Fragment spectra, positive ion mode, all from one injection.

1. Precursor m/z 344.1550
85.029 100 C4H5O2+
145.050 52 C6H9O4+
87.044 51 C4H7O2+
97.029 46 C5H5O2+
127.039 40 C6H7O3+
75.044 33 C3H7O2+
115.039 32 C5H7O3+
129.055 31 C6H9O3+
163.060 25 C6H11O5+
344.152 20 C12H26NO10+ precursor
147.065 17 C6H11O4+
133.050 15 C5H9O4+
99.044 13 C5H7O2+
111.044 12 C6H7O2+
83.049 11 C5H7O+
309.093 11
327.107 11
91.039 10 C3H7O3+
101.060 8 C5H9O2+
89.060 8 C4H9O2+
109.029 7 C6H5O2+
104.107 7
Call: C12H26NO10+; most likely C12H22O10 as [M+NH4]+. No structure assigned. Likely class: Organooxygen compounds. Confidence 0.97. Retention 50 s.

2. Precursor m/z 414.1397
379.102 100 C18H19O9+ (H2O + NH3 lost)
397.113 92 C18H21O10+ (NH3 lost)
333.098 62
361.092 59 C18H17O8+ (2 H2O + NH3 lost)
184.073 58 C9H12O4+•
351.111 45
217.107 44 C10H17O5+
361.132 42
315.087 40 C17H15O6+ (CH9NO4 lost)
111.044 40 C6H7O2+
143.071 31 C7H11O3+
125.060 30 C7H9O2+
85.028 30 C4H5O2+
287.091 27
83.049 25 C5H7O+
99.044 25 C5H7O2+
104.107 23
97.029 23 C5H5O2+
343.118 22
243.101 21 C15H15O3+
343.081 20 C18H15O7+ (H9NO3 lost)
271.097 19 C16H15O4+
Call: Level 4: C18H24NO10+. Retention 104 s.

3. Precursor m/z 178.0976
178.098 100 C9H12N3O+ precursor
136.076 54 C8H10NO+ (CH2N2 lost)
85.029 14
161.070 9 C9H9N2O+ (NH3 lost)
119.049 5 C8H7O+ (CH5N3 lost)
87.044 5
160.076 4
91.054 4 C7H7+ (C2H5N3O lost)
101.060 3
99.044 3
83.049 2 C5H7O+ (C4H5N3 lost)
85.065 2
111.044 2
129.055 2
162.055 2
143.070 2
161.080 1
116.071 1
150.092 1
160.112 1
115.076 1
113.060 1
Call: Ion formula C9H12N3O+; adduct and structure open. Confidence 0.99. Retention 76 s.

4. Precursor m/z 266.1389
266.140 100 C14H20NO4+ precursor
248.129 38 C14H18NO3+ (H2O lost)
95.086 37 C7H11+
248.092 23
80.050 19 C5H6N+
141.091 16 C8H13O2+
220.133 15 C13H18NO2+ (CH2O2 lost)
126.055 14 C6H8NO2+
221.093 14
202.123 14 C13H16NO+ (CH2O2 + H2O lost)
249.125 12
220.096 10
222.149 10 C13H20NO2+ (CO2 lost)
249.089 8
221.129 8
191.107 8 C12H15O2+ (C2H5NO2 lost)
234.077 8
202.086 6 C12H12NO2+ (C2H8O2 lost)
192.102 6 C11H14NO2+ (C3H6O2 lost)
206.117 6 C12H16NO2+ (C2H4O2 lost)
123.080 6 C8H11O+
234.111 6
Call: Ion formula C14H20NO4+; adduct and structure open. Confidence 0.99. Retention 149 s.

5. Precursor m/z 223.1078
120.081 100 C8H10N+
166.086 58 C9H12NO2+ (C2H3NO lost)
177.102 22 C10H13N2O+ (CH2O2 lost)
223.109 17 C11H15N2O3+ precursor
99.044 14
205.134 9
113.060 4
205.097 3 C11H13N2O2+ (H2O lost)
117.055 3
149.024 3
149.060 2 C9H9O2+ (C2H6N2O lost)
131.049 2 C9H7O+ (C2H8N2O2 lost)
178.086 2
149.096 2
89.060 2
206.081 1
85.065 1
135.092 1
103.039 1
181.098 1
145.086 1
131.085 1
Call: Tentative: Glycyl-L-phenylalanine (C11H14N2O3, [M+H]+), NCC(=O)NC(Cc1ccccc1)C(=O)O, or a close isomer. Compound class: Carboxylic acids and derivatives. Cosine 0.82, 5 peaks. Retention 141 s.

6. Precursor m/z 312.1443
312.145 100 C15H22NO6+ precursor
203.107 48 C13H15O2+
175.112 38 C12H15O+
266.139 37 C14H20NO4+ (CH2O2 lost)
294.134 22 C15H20NO5+ (H2O lost)
193.122 19 C12H17O2+
248.128 18 C14H18NO3+ (CH2O2 + H2O lost)
95.086 17 C7H11+
202.123 13 C13H16NO+
220.133 10 C13H18NO2+ (C2H4O4 lost)
80.050 10 C5H6N+
165.091 9 C10H13O2+
230.118 9 C14H16NO2+ (CH6O4 lost)
221.117 9 C13H17O3+ (C2H5NO3 lost)
133.101 8
172.061 8 C7H10NO4+ (piece *C1CNC(C(=O)O)C1CC(=O)O)
161.096 7 C11H13O+
126.055 7 C6H8NO2+
119.086 7 C9H11+
147.081 6 C10H11O+
179.107 6
141.091 5 C8H13O2+ (piece *C(C)=CC=CC(C)C(=O)O)
Call: C15H21NO6, seen as [M+H]+. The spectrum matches 3-Pyrrolidineacetic acid, 2-carboxy-4-[(1Z,3E,5R)-5-carboxy-1-methyl-1,3-hexadien-1-yl]-, (2S,3S,4S)-, CC(=CC=CC(C)C(=O)O)C1CNC(C(=O)O)C1CC(=O)O (MSI level 2). Retention 137 s.

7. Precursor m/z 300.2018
89.060 100 C4H9O2+
232.074 70
133.086 61
283.176 45 C12H27O7+ (NH3 lost)
180.138 41 C11H18NO+
177.112 16
181.146 9
112.076 8
282.098 6
152.143 6 C10H18N+
283.124 6
98.060 5
84.081 4
265.109 4
282.133 4
195.123 3
272.105 3
236.093 3
247.096 3
239.150 3
182.082 3
229.155 2
Call: Ion formula C12H30NO7+; adduct and structure open. Confidence 1.00. Retention 148 s.

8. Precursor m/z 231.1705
86.097 100 C5H12N+
214.144 21 C11H20NO3+ (NH3 lost)
231.171 17 C11H23N2O3+ precursor
132.102 12 C6H14NO2+ (C5H9NO lost)
196.133 9 C11H18NO2+ (H2O + NH3 lost)
185.165 7 C10H21N2O+ (CH2O2 lost)
128.071 5 C6H10NO2+
186.149 5 C10H20NO2+ (CH3NO lost)
118.086 3
111.044 3
168.138 3
100.076 3
145.097 2
109.101 2
95.086 2
107.086 2
186.113 2
140.071 2
123.081 2
172.076 1
104.107 1
167.071 1
Call: C11H23N2O3+; most likely C11H22N2O3 as [M+H]+. No structure assigned. Likely class: Carboxylic acids and derivatives. Confidence 0.82. Retention 135 s.

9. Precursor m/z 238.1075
238.107 100 C12H16NO4+ precursor
178.086 94 C10H12NO2+ (C2H4O2 lost)
220.097 6 C12H14NO3+ (H2O lost)
99.044 4 C5H7O2+
147.048 4
171.065 4 C8H11O4+ (C4H5N lost)
124.076 4 C7H10NO+
97.029 3
136.076 3
111.044 3
160.076 3
192.102 3
220.133 3
193.052 3
83.049 2
147.064 2
143.070 2
185.081 2
153.055 2
125.060 2
141.055 2
132.081 2
Call: C12H16NO4+; most likely C12H15NO4 as [M+H]+. No structure assigned. Confidence 0.90. Retention 64 s.

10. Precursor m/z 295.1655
250.144 100 C14H20NO3+ (CH3NO lost)
295.167 85 C15H23N2O4+ precursor
278.139 28 C15H20NO4+ (NH3 lost)
277.118 18
136.076 18 C8H10NO+
277.155 17 C15H21N2O3+ (H2O lost)
124.076 16 C7H10NO+
245.129 13 C14H17N2O2+ (CH6O2 lost)
263.139 13 C14H19N2O3+ (CH4O lost)
278.104 8
249.123 7 C13H17N2O3+ (C2H6O lost)
232.097 6 C13H14NO3+ (C2H9NO lost)
221.045 5
234.113 5 C13H16NO3+ (C2H7NO lost)
263.104 5
227.118 5 C14H15N2O+ (CH8O3 lost)
206.118 5 C12H16NO2+ (C3H7NO2 lost)
138.091 4 C8H12NO+
161.096 4 C11H13O+
110.060 4 C6H8NO+
139.075 4
260.092 3
Call: Ion formula C15H23N2O4+; adduct and structure open. Confidence 0.99. Retention 189 s.

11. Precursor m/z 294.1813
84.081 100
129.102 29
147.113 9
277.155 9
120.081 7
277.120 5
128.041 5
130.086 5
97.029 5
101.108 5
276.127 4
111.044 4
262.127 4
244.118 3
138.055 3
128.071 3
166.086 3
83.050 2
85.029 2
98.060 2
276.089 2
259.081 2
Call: Unknown. Retention 65 s.

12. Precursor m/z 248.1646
248.165 100 C15H22NO2+ precursor
180.102 12 C10H14NO2+ (C5H8 lost)
180.138 2 C11H18NO+ (C4H4O lost)
220.133 2 C13H18NO2+ (C2H4 lost)
230.118 2
160.076 1 C10H10NO+ (C5H12O lost)
213.076 1
94.065 1 C6H8N+
195.065 1
195.102 1
141.055 1
230.080 1
111.044 1 C6H7O2+
202.123 1 C13H16NO+ (C2H6O lost)
231.086 1
83.049 1 C5H7O+
116.071 1 C5H10NO2+
139.039 1
155.070 1
153.055 1
167.070 1
213.112 1
Call: Ion formula C15H22NO2+; adduct and structure open. Confidence 0.91. Retention 108 s.

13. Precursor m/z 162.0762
102.055 100 C4H8NO2+ (C2H4O2 lost)
116.071 24 C5H10NO2+ (CH2O2 lost)
162.076 24 C6H12NO4+ precursor
127.076 1
Call: C6H12NO4+; most likely C6H11NO4 as [M+H]+. No structure assigned. Confidence 0.95. Retention 91 s.
Ranked candidates for C6H11NO4 [M+H]+: 3-(2-carboxyethylamino)propanoic acid, O=C(O)CCNCCC(=O)O 0.15; methyl glutamate, COC(=O)C(N)CCC(=O)O 0.05; 3-(methylamino)pentanedioic acid, CNC(CC(=O)O)CC(=O)O 0.04; other 0.76

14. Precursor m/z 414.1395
379.104 100 C18H19O9+ (H2O + NH3 lost)
101.060 92 C5H9O2+
397.109 65
333.098 60 C17H17O7+ (CH7NO3 lost)
361.092 58 C18H17O8+ (2 H2O + NH3 lost)
361.129 54
379.142 51
351.109 45 C17H19O8+ (CH5NO2 lost)
99.044 44 C5H7O2+
129.091 37 C7H13O2+
315.087 35 C17H15O6+ (CH9NO4 lost)
111.044 32 C6H7O2+
315.123 30
343.118 29
333.135 29
125.060 27 C7H9O2+
287.092 26 C16H15O5+
397.156 23
305.103 20 C16H17O6+
297.112 20
175.097 20 C8H15O4+
143.071 20 C7H11O3+
Call: C18H24NO10+; most likely C18H20O10 as [M+NH4]+. No structure assigned. Confidence 0.91. Retention 152 s.

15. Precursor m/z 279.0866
279.087 100 C14H15O6+ precursor
219.065 74 C12H11O4+ (C2H4O2 lost)
111.044 53 C6H7O2+
221.045 35 C11H9O5+ (C3H6O lost)
247.108 27
261.075 26 C14H13O5+ (H2O lost)
261.124 26
147.092 24
191.070 24 C11H11O3+ (C3H4O3 lost)
248.092 15
149.023 10 C8H5O3+
203.118 9
234.112 9
262.107 9
233.129 9
163.075 9 C10H11O2+
149.060 8 C9H9O2+
193.050 8 C10H9O4+ (C4H6O2 lost)
230.081 7
233.078 7
163.087 6
216.103 6
Call: Ion formula C14H15O6+; adduct and structure open. Confidence 1.00. Retention 186 s.

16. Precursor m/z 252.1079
127.039 100 C6H7O3+
234.113 9
199.060 9 C9H11O5+ (2 H2O + NH3 lost)
103.039 9 C4H7O3+
185.045 8 C8H9O5+ (CH9NO2 lost)
95.013 8 C5H3O2+
167.034 7 C8H7O4+ (CH11NO3 lost)
139.039 6 C7H7O3+
97.029 6 C5H5O2+
115.039 5 C5H7O3+
235.081 4 C9H15O7+ (NH3 lost)
234.076 4
111.044 4
157.050 4
180.102 3
85.029 3
217.071 3
206.117 3
169.049 3
121.029 2
83.049 2
234.147 2
Call: C9H18NO7+; most likely C9H14O7 as [M+NH4]+. No structure assigned. Confidence 0.98. Retention 61 s.
Ranked candidates for C9H14O7 [M+NH4]+: COC(=O)C1OCOC2C(CO)OCOC12 0.10; other 0.90

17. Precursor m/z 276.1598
276.160 100 C16H22NO3+ precursor
138.055 5 C7H8NO2+
258.151 3
104.107 2 C5H14NO+
85.029 2 C4H5O2+
230.117 2 C14H16NO2+ (C2H6O lost)
126.055 1 C6H8NO2+
86.097 1 C5H12N+
214.160 1 C15H20N+ (CH2O3 lost)
230.154 1 C15H20NO+ (CH2O2 lost)
144.066 1 C6H10NO3+
258.109 1
84.045 1 C4H6NO+
216.138 1 C14H18NO+ (C2H4O2 lost)
232.134 1 C14H18NO2+ (C2H4O lost)
120.081 1 C8H10N+
84.081 1 C5H10N+
98.060 1 C5H8NO+
102.055 1 C4H8NO2+
168.066 1 C8H10NO3+
125.060 1 C7H9O2+
232.168 1
Call: Ion formula C16H22NO3+; adduct and structure open. Confidence 0.95. Retention 41 s.

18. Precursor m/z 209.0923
94.065 100 C6H8N+
209.092 81 C10H13N2O3+ precursor
146.060 79 C9H8NO+ (CH5NO2 lost)
192.066 67 C10H10NO3+ (NH3 lost)
136.076 47 C8H10NO+ (C2H3NO2 lost)
174.055 44 C10H8NO2+ (H2O + NH3 lost)
150.055 34 C8H8NO2+ (C2H5NO lost)
120.045 23 C7H6NO+ (C3H7NO2 lost)
149.096 19
191.082 18
164.071 17 C9H10NO2+ (CH3NO lost)
150.092 15
118.065 14 C8H8N+ (C2H5NO3 lost)
163.086 13 C9H11N2O+ (CH2O2 lost)
87.044 12
99.008 11 C4H3O3+
131.086 11
103.039 11
107.086 7
181.097 6
145.101 6
131.071 5
Call: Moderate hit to Kynurenine, Nc1ccccc1C(=O)CC(N)C(=O)O; C10H12N2O3 as [M+H]+. The formula is firmer than the structure. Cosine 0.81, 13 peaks. Retention 92 s.

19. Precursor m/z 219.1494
160.076 100 C10H10NO+ (C3H9N lost)
219.149 93 C13H19N2O+ precursor
132.081 8 C9H10N+ (C4H9NO lost)
171.059 6
132.044 4 C8H6NO+ (C5H13N lost)
146.060 3
201.066 2
87.044 2
118.065 2
99.044 2
127.076 2
95.049 2
201.104 2
141.055 2
173.071 2
151.076 2
125.060 1
169.086 1
97.065 1
111.044 1
203.144 1
191.118 1
Call: Ion formula C13H19N2O+; adduct and structure open. Likely class: Indoles and derivatives. Confidence 1.00. Retention 120 s.
Ranked candidates: Cinobufotenine, C[N+](C)(C)CCc1c[nH]c2ccc(O)cc12 as [M]+ 0.18; N-despropyl ropinirole, CCCNCCc1cccc2c1CC(=O)N2 as [M+H]+ 0.03; other 0.79

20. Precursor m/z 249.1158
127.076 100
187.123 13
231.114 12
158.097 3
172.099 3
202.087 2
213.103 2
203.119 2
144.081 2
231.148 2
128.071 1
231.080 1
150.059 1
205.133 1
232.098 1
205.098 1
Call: No confident match or formula. Retention 88 s.

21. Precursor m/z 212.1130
85.029 100 C4H5O2+
145.050 70 C6H9O4+ (CH9NO2 lost)
127.039 57 C6H7O3+ (CH11NO3 lost)
97.029 31 C5H5O2+
163.060 31 C6H11O5+ (CH7NO lost)
91.039 24 C3H7O3+
159.065 17 C7H11O4+ (2 H2O + NH3 lost)
99.044 17 C5H7O2+
87.044 15 C4H7O2+
177.076 11 C7H13O5+ (H2O + NH3 lost)
134.105 9
109.029 8 C6H5O2+
152.116 6
194.116 6
141.055 6 C7H9O3+ (H9NO3 lost)
89.060 5 C4H9O2+
166.086 4
81.034 4 C5H5O+
115.039 4
194.081 4
84.081 4
117.055 3
Call: C7H18NO6+; most likely C7H14O6 as [M+NH4]+. No structure assigned. Confidence 0.98. Retention 49 s.

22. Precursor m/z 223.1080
120.081 100 C8H10N+
223.108 68 C11H15N2O3+ precursor
166.086 23 C9H12NO2+ (C2H3NO lost)
177.102 14 C10H13N2O+ (CH2O2 lost)
205.098 13 C11H13N2O2+ (H2O lost)
149.024 10 C8H5O3+ (C3H10N2 lost)
99.044 8 C5H7O2+
103.039 8 C4H7O3+
149.097 6 C10H13O+ (CH2N2O2 lost)
205.061 5
164.071 5 C9H10NO2+ (C2H5NO lost)
205.136 4
178.086 4 C10H12NO2+ (CH3NO lost)
131.085 4
206.080 4
163.112 3
81.034 3
179.118 3
195.113 3
181.098 3
180.065 3
145.101 2
Call: Ion formula C11H15N2O3+; adduct and structure open. Likely class: Carboxylic acids and derivatives. Confidence 1.00. Retention 116 s.

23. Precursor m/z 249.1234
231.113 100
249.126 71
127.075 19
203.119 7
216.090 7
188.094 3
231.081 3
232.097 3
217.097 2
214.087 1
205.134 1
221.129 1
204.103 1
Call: Not annotated. Retention 161 s.

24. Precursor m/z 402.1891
184.074 100 C5H15NO4P+
104.107 91 C5H14NO+
370.163 38 C14H29NO8P+ (CH4O lost)
86.097 19 C5H12N+
352.153 12 C14H27NO7P+ (CH6O2 lost)
338.137 12 C13H25NO7P+ (C2H8O2 lost)
367.103 11
349.092 8
321.097 7
125.000 5 C2H6O4P+
187.097 5 C9H15O4+
385.111 5
303.087 5
349.130 5
339.109 4
367.141 4
275.092 4
235.037 3
321.134 3
331.081 3
303.123 3
331.118 3
Call: C15H33NO9P+; most likely C15H32NO9P as [M+H]+. No structure assigned. Confidence 0.90. Retention 146 s.

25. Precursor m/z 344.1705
326.161 100 C16H24NO6+ (H2O lost)
309.100 61
89.060 59 C4H9O2+
203.107 51 C13H15O2+
327.111 44
175.112 43 C12H15O+
133.086 43
263.093 37
291.088 33
281.102 32 C14H17O6+ (C2H9NO lost)
309.136 29
294.134 26 C15H20NO5+ (CH6O2 lost)
95.086 23 C7H11+
291.124 23
327.201 20
280.156 20
245.081 19 C14H13O4+ (C2H13NO3 lost)
217.086 18 C13H13O3+
193.122 17 C12H17O2+
245.117 17 C15H17O3+ (CH9NO4 lost)
235.097 15 C13H15O4+
202.123 14 C13H16NO+
Call: Ion formula C16H26NO7+; adduct and structure open. Confidence 0.99. Retention 158 s.

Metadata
Source given for the study: Ocean Environmental Samples
Mass spectrometer: Q Exactive
Method: Q Exactive
Setting: ocean, CCE P2107 cruise
Title: 220420 CCEP2107JA EnvMetabOrbi
Tags: Ocean
